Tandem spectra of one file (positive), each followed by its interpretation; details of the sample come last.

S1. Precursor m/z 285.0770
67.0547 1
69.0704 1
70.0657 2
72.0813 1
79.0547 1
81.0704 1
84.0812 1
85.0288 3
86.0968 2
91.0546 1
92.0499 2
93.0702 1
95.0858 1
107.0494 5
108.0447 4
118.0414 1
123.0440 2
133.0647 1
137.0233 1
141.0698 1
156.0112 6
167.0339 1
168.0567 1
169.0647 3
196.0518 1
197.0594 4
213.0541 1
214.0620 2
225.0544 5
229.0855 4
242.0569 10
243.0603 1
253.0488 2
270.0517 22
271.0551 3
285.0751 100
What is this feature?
Ion C16H13O5+, likely [M+H]+ of C16H12O5; structure open. Class: Isoflavonoids. Estimated probability 0.74. Elutes at 2.5 min.
Structure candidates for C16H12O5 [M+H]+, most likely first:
Glycitein, COc1cc2c(=O)c(-c3ccc(O)cc3)coc2cc1O 0.06
Prunetin, COc1cc(O)c2c(=O)c(-c3ccc(O)cc3)coc2c1 0.06
other 0.88
Annotated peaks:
67.0547: C5H7+
79.0547: C6H7+
85.0288: C4H5O2+
91.0546: C7H7+
107.0494: C7H7O+
123.0440: C7H7O2+
133.0647: C9H9O+
137.0233: C7H5O3+
141.0698: C11H9+
167.0339: C8H7O4+
169.0647: C12H9O+
197.0594: C13H9O2+ loss of C3H4O3
213.0541: C13H9O3+ loss of C3H4O2
225.0544: C14H9O3+ loss of C2H4O2
229.0855: C14H13O3+ loss of C2O2
242.0569: C14H10O4+•
270.0517: C15H10O5+•
285.0751: C16H13O5+ (precursor)

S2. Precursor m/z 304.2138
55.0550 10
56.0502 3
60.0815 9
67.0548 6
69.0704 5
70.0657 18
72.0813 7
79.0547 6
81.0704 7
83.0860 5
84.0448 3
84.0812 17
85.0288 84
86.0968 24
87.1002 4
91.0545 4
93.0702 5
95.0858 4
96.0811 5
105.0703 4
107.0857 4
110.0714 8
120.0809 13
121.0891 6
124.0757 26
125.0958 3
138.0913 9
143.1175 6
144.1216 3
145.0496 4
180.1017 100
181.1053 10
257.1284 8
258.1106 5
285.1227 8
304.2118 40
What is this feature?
CAR 8:0;O, C15H29NO5, [M+H]+; acylcarnitine by its class-specific fragments. Elutes at 2.4 min.
Annotated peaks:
55.0550: C4H7+
60.0815: C3H10N+
67.0548: C5H7+
69.0704: C5H9+
70.0657: C4H8N+
72.0813: C4H10N+
79.0547: C6H7+
81.0704: C6H9+
83.0860: C6H11+
84.0812: C5H10N+
85.0288: C4H5O2+
86.0968: C5H12N+
93.0702: C7H9+
95.0858: C7H11+
96.0811: C6H10N+
105.0703: C8H9+
107.0857: C8H11+
120.0809: C8H10N+
124.0757: C7H10NO+
138.0913: C8H12NO+
304.2118: C15H30NO5+ (precursor)

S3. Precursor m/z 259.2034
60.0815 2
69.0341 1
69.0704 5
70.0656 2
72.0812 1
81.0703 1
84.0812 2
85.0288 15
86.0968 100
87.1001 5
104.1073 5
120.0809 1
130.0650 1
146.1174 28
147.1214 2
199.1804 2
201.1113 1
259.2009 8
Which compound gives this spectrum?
Ion C13H27N2O3+, likely [M+H]+ of C13H26N2O3; structure open. Class: Carboxylic acids and derivatives. Estimated probability 0.98. Elutes at 2.4 min.
Annotated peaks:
69.0704: C5H9+
85.0288: C4H5O2+
86.0968: C5H12N+
104.1073: C5H14NO+
146.1174: C7H16NO2+
259.2009: C13H27N2O3+ (precursor)

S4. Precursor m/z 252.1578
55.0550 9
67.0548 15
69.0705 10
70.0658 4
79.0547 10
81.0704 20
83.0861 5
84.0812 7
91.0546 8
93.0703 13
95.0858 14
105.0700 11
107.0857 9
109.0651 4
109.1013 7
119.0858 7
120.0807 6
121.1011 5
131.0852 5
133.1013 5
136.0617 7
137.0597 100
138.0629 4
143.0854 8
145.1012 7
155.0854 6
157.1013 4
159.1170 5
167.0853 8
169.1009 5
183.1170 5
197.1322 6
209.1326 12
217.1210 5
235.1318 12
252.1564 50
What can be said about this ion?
The ion is C12H23NNaO3+. This ion alone may not settle the call. Estimated probability 0.93. Elutes at 2.6 min.
Annotated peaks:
55.0550: C4H7+
67.0548: C5H7+
69.0705: C5H9+
70.0658: C4H8N+
79.0547: C6H7+
81.0704: C6H9+
83.0861: C6H11+
84.0812: C5H10N+
91.0546: C7H7+
93.0703: C7H9+
95.0858: C7H11+
105.0700: C8H9+
107.0857: C8H11+
109.0651: C7H9O+
109.1013: C8H13+
119.0858: C9H11+
120.0807: C8H10N+
121.1011: C9H13+
131.0852: C10H11+
133.1013: C10H13+
137.0597: C8H9O2+
143.0854: C11H11+
145.1012: C11H13+
157.1013: C12H13+ loss of H10NNaO3
159.1170: C12H15+ loss of H8NNaO3
235.1318: C12H20NaO3+ loss of NH3
252.1564: C12H23NNaO3+ (precursor)

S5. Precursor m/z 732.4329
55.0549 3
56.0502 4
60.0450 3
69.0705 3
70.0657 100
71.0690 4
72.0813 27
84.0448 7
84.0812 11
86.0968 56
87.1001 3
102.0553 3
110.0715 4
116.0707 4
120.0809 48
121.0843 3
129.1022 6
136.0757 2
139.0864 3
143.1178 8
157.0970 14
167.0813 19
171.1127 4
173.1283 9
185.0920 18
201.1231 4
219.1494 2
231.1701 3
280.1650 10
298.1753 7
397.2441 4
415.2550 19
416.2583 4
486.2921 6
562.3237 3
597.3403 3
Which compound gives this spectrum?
Ion C36H58N7O9+, likely [M+H]+ of C36H57N7O9; structure open. Estimated probability 0.94. Elutes at 2.4 min.
Annotated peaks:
70.0657: C4H8N+
72.0813: C4H10N+
84.0448: C4H6NO+
84.0812: C5H10N+
86.0968: C5H12N+
110.0715: C5H8N3+
116.0707: C5H10NO2+
120.0809: C8H10N+
129.1022: C6H13N2O+
143.1178: C7H15N2O+
157.0970: C7H13N2O2+
167.0813: C8H11N2O2+
173.1283: C8H17N2O2+
185.0920: C8H13N2O3+
415.2550: C19H35N4O6+
486.2921: C22H40N5O7+

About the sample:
Sample origin: Mus musculus
MS platform: Q Exactive Plus
Time: 10 days of treatment
Intestine segment position: B
Health: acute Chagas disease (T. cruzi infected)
Material: large intestine tissue
Treatment: benznidazole
Study: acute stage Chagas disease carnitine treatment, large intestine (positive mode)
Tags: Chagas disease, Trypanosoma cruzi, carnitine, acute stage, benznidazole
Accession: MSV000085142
